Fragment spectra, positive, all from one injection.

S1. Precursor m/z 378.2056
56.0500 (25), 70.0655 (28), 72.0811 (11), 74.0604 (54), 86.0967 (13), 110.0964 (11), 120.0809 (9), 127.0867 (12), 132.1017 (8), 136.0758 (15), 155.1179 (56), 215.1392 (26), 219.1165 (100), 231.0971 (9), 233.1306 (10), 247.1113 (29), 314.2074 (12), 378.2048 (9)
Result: Likely formula C16H31N3O5S ([M+H]+, ion C16H32N3O5S+). Confidence 0.96. Retention time: 2.2 min.
Peak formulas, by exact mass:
  56.0500: C3H6N+
  70.0655: C4H8N+
  72.0811: C4H10N+
  74.0604: C3H8NO+
  86.0967: C5H12N+
  110.0964: C7H12N+
  120.0809: C8H10N+
  127.0867: C6H11N2O+
  132.1017: C6H14NO2+
  136.0758: C8H10NO+
  155.1179: C8H15N2O+
  215.1392: C10H19N2O3+ (loss of C6H13NO2S)
  219.1165: C9H19N2O2S+ (loss of C7H13NO3)
  231.0971: C9H15N2O5+ (loss of C7H17NS)
  247.1113: C10H19N2O3S+ (loss of C6H13NO2)
  314.2074: C15H28N3O4+ (loss of CH4OS)
  378.2048: C16H32N3O5S+ (precursor)

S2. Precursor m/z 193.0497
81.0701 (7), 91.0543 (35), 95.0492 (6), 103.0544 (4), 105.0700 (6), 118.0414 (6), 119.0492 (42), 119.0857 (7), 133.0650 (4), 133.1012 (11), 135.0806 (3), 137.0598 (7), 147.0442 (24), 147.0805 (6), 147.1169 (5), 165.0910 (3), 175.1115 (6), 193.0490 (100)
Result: Likely formula C10H8O4 ([M+H]+, ion C10H9O4+). Confidence 0.76. Retention time: 2.2 min.
Structure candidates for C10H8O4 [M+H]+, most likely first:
  4-Methylesculetin, Cc1cc(=O)oc2cc(O)c(O)cc12, p=8%
  4-Methyldaphnetin, Cc1cc(=O)oc2c(O)c(O)ccc12, p=5%
  none of these, p=87%
Peak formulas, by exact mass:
  91.0543: C7H7+ (loss of C3H2O4)
  95.0492: C6H7O+ (loss of C4H2O3)
  103.0544: C8H7+ (loss of C2H2O4)
  105.0700: C8H9+ (loss of C2O4)
  118.0414: C8H6O+•
  119.0492: C8H7O+ (loss of C2H2O3)
  137.0598: C8H9O2+ (loss of C2O2)
  147.0442: C9H7O2+ (loss of CH2O2)
  193.0490: C10H9O4+ (precursor)

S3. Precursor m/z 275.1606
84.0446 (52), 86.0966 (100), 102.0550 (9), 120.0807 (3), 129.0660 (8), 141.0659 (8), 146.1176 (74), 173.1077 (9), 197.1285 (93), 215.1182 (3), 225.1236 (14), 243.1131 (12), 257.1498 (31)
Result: Likely formula C12H22N2O5 ([M+H]+, ion C12H23N2O5+). Class: Carboxylic acids and derivatives. Confidence 0.98. Retention time: 2.3 min.
Structure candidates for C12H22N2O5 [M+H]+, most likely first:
  COC(=O)C(CC(C)C)NC(=O)C(N)CCC(=O)O (in silico), p=18%
  none of these, p=82%
Peak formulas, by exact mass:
  84.0446: C4H6NO+ (loss of C8H17NO4)
  86.0966: C5H12N+ (loss of C7H11NO5)
  102.0550: C4H8NO2+ (loss of C8H15NO3)
  129.0660: C5H9N2O2+ (loss of C7H14O3)
  141.0659: C6H9N2O2+ (loss of C6H14O3)
  146.1176: C7H16NO2+ (loss of C5H7NO3)
  173.1077: C11H13N2+ (loss of CH10O5)
  197.1285: C10H17N2O2+ (loss of C2H6O3)
  225.1236: C11H17N2O3+ (loss of CH6O2)
  257.1498: C12H21N2O4+ (loss of H2O)

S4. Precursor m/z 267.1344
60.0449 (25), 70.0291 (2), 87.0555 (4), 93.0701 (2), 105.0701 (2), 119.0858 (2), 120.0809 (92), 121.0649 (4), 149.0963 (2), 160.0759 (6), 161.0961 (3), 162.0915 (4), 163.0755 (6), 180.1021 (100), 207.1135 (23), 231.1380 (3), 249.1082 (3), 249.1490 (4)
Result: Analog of 3-hydroxypentanoyl phenylalanine (CCC(O)CC(=O)NC(Cc1ccccc1)C(=O)O); mass difference +0.9952, +N -CH. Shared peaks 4, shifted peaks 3. Formula C13H18N2O4, [M+H]+. The formula is firmer than the structure. Retention time: 2.3 min.
Peak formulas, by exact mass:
  60.0449: C2H6NO+
  120.0809: C8H10N+ (loss of C5H9NO4)
  121.0649: C8H9O+ (loss of C5H10N2O3)
  163.0755: C10H11O2+ (loss of C3H8N2O2)
  180.1021: C10H14NO2+ (loss of C3H5NO2)
  207.1135: C11H15N2O2+ (loss of C2H4O2)

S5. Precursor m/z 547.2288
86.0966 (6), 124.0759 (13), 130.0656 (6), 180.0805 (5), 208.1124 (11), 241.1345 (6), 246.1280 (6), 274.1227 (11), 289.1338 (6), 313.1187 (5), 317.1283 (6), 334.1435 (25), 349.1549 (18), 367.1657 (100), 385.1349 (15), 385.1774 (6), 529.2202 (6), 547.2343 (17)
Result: Likely formula C27H34N2O10 ([M+H]+, ion C27H35N2O10+). Confidence 0.98. Retention time: 2.3 min.
Peak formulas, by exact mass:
  86.0966: C5H12N+
  124.0759: C7H10NO+
  130.0656: C9H8N+
  180.0805: C13H10N+
  208.1124: C15H14N+
  241.1345: C15H17N2O+
  246.1280: C18H16N+
  274.1227: C19H16NO+
  289.1338: C19H17N2O+
  313.1187: C17H17N2O4+
  334.1435: C21H20NO3+
  349.1549: C21H21N2O3+ (loss of C6H14O7)
  367.1657: C21H23N2O4+ (loss of C6H12O6)
  547.2343: C27H35N2O10+ (precursor)

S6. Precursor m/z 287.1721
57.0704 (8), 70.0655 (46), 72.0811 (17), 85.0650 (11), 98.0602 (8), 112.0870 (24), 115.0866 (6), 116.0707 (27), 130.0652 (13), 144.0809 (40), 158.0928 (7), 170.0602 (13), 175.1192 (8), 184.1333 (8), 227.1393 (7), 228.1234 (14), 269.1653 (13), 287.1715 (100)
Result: Likely formula C12H22N4O4 ([M+H]+, ion C12H23N4O4+). Class: Carboxylic acids and derivatives. Confidence 0.95. Retention time: 2.3 min.
Peak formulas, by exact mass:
  57.0704: C4H9+
  70.0655: C4H8N+
  72.0811: C4H10N+
  85.0650: C5H9O+
  98.0602: C5H8NO+ (loss of C7H15N3O3)
  112.0870: C5H10N3+ (loss of C7H13NO4)
  115.0866: C5H11N2O+ (loss of C7H12N2O3)
  116.0707: C5H10NO2+ (loss of C7H13N3O2)
  130.0652: C9H8N+ (loss of C3H15N3O4)
  144.0809: C10H10N+ (loss of C2H13N3O4)
  158.0928: C6H12N3O2+ (loss of C6H11NO2)
  175.1192: C6H15N4O2+ (loss of C6H8O2)
  184.1333: C10H18NO2+ (loss of C2H5N3O2)
  227.1393: C11H19N2O3+ (loss of CH4N2O)
  228.1234: C11H18NO4+ (loss of CH5N3)
  287.1715: C12H23N4O4+ (precursor)

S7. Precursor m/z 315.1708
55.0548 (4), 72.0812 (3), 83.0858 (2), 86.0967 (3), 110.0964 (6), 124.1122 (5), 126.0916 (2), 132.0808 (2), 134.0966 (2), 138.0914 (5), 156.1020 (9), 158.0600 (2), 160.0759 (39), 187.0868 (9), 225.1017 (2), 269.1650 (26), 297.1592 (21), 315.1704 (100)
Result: Likely formula C18H22N2O3 ([M+H]+, ion C18H23N2O3+). Confidence 0.83. Retention time: 2.4 min.
Peak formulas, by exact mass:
  55.0548: C4H7+
  72.0812: C4H10N+
  83.0858: C6H11+
  86.0967: C5H12N+
  110.0964: C7H12N+
  124.1122: C8H14N+ (loss of C10H9NO3)
  126.0916: C7H12NO+ (loss of C11H11NO2)
  132.0808: C9H10N+ (loss of C9H13NO3)
  134.0966: C9H12N+ (loss of C9H11NO3)
  138.0914: C8H12NO+ (loss of C10H11NO2)
  156.1020: C8H14NO2+ (loss of C10H9NO)
  158.0600: C10H8NO+ (loss of C8H15NO2)
  160.0759: C10H10NO+ (loss of C8H13NO2)
  187.0868: C11H11N2O+ (loss of C7H12O2)
  225.1017: C14H13N2O+ (loss of C4H10O2)
  269.1650: C17H21N2O+ (loss of CH2O2)
  297.1592: C18H21N2O2+ (loss of H2O)
  315.1704: C18H23N2O3+ (precursor)

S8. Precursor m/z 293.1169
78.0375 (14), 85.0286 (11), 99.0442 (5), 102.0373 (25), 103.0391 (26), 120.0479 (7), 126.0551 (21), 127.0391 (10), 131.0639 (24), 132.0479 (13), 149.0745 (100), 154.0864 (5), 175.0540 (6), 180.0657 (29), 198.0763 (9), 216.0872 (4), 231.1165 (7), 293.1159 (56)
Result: Ion formula C11H21N2O5S+; adduct and structure open. Confidence 0.91. Retention time: 2.4 min.
Peak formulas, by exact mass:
  78.0375: C2H8NS+
  85.0286: C4H5O2+
  99.0442: C5H7O2+ (loss of C6H14N2O3S)
  102.0373: C4H8NS+ (loss of C7H13NO5)
  103.0391: C4H7O3+ (loss of C7H14N2O2S)
  120.0479: C4H10NOS+ (loss of C7H11NO4)
  126.0551: C6H8NO2+ (loss of C5H13NO3S)
  127.0391: C6H7O3+ (loss of C5H14N2O2S)
  131.0639: C5H11N2S+ (loss of C6H10O5)
  132.0479: C5H10NOS+ (loss of C6H11NO4)
  149.0745: C5H13N2OS+ (loss of C6H8O4)
  154.0864: C8H12NO2+ (loss of C3H9NO3S)
  175.0540: C6H11N2O2S+ (loss of C5H10O3)
  180.0657: C9H10NO3+ (loss of C2H11NO2S)
  198.0763: C9H12NO4+ (loss of C2H9NOS)
  216.0872: C9H14NO5+ (loss of C2H7NS)
  231.1165: C10H19N2O2S+ (loss of CH2O3)
  293.1159: C11H21N2O5S+ (precursor)

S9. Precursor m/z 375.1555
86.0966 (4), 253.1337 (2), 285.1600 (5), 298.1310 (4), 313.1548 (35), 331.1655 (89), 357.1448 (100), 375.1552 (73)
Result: Likely formula C19H22N2O6 ([M+H]+, ion C19H23N2O6+). Confidence 0.82. Retention time: 2.5 min.
Peak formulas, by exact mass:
  285.1600: C17H21N2O2+ (loss of C2H2O4)
  313.1548: C18H21N2O3+ (loss of CH2O3)
  331.1655: C18H23N2O4+ (loss of CO2)
  357.1448: C19H21N2O5+ (loss of H2O)
  375.1552: C19H23N2O6+ (precursor)

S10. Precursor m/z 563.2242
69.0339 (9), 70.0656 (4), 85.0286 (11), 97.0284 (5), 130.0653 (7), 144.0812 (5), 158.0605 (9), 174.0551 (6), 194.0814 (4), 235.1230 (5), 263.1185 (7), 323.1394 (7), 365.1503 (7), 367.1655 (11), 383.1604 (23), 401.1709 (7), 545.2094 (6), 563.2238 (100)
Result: Likely formula C27H34N2O11 ([M+H]+, ion C27H35N2O11+). Confidence 0.91. Retention time: 2.5 min.
Peak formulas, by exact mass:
  69.0339: C4H5O+
  70.0656: C4H8N+
  85.0286: C4H5O2+
  97.0284: C5H5O2+
  130.0653: C9H8N+
  144.0812: C10H10N+
  158.0605: C10H8NO+
  174.0551: C10H8NO2+
  194.0814: C10H12NO3+
  235.1230: C16H15N2+
  263.1185: C17H15N2O+
  323.1394: C19H19N2O3+
  365.1503: C21H21N2O4+ (loss of C6H14O7)
  367.1655: C21H23N2O4+ (loss of C6H12O7)
  383.1604: C21H23N2O5+ (loss of C6H12O6)
  401.1709: C21H25N2O6+ (loss of C6H10O5)
  563.2238: C27H35N2O11+ (precursor)

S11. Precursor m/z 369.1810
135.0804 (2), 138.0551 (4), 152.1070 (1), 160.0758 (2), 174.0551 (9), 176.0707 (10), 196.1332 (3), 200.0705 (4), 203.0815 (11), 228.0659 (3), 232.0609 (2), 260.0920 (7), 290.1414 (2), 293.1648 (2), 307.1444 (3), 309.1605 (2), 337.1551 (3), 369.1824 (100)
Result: Ion formula C21H25N2O4+; adduct and structure open. Confidence 0.99. Retention time: 2.5 min.
Peak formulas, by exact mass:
  135.0804: C9H11O+
  138.0551: C7H8NO2+
  152.1070: C9H14NO+
  160.0758: C10H10NO+
  174.0551: C10H8NO2+ (loss of C11H17NO2)
  176.0707: C10H10NO2+ (loss of C11H15NO2)
  196.1332: C11H18NO2+ (loss of C10H7NO2)
  200.0705: C12H10NO2+ (loss of C9H15NO2)
  203.0815: C11H11N2O2+ (loss of C10H14O2)
  228.0659: C13H10NO3+ (loss of C8H15NO)
  232.0609: C12H10NO4+ (loss of C9H15N)
  260.0920: C14H14NO4+ (loss of C7H11N)
  290.1414: C19H18N2O+•
  293.1648: C19H21N2O+ (loss of C2H4O3)
  307.1444: C19H19N2O2+ (loss of C2H6O2)
  309.1605: C19H21N2O2+ (loss of C2H4O2)
  337.1551: C20H21N2O3+ (loss of CH4O)
  369.1824: C21H25N2O4+ (precursor)

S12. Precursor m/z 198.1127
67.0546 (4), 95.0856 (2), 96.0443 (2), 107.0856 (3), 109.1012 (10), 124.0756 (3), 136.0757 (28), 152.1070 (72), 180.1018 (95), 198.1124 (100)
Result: Likely formula C10H15NO3 ([M+H]+, ion C10H16NO3+). Confidence 0.84. Retention time: 2.5 min.
Peak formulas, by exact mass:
  109.1012: C8H13+ (loss of C2H3NO3)
  136.0757: C8H10NO+ (loss of C2H6O2)
  152.1070: C9H14NO+ (loss of CH2O2)
  180.1018: C10H14NO2+ (loss of H2O)
  198.1124: C10H16NO3+ (precursor)

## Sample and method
Source given for the study: environmental samples
Instrument: Q Exactive
Sample: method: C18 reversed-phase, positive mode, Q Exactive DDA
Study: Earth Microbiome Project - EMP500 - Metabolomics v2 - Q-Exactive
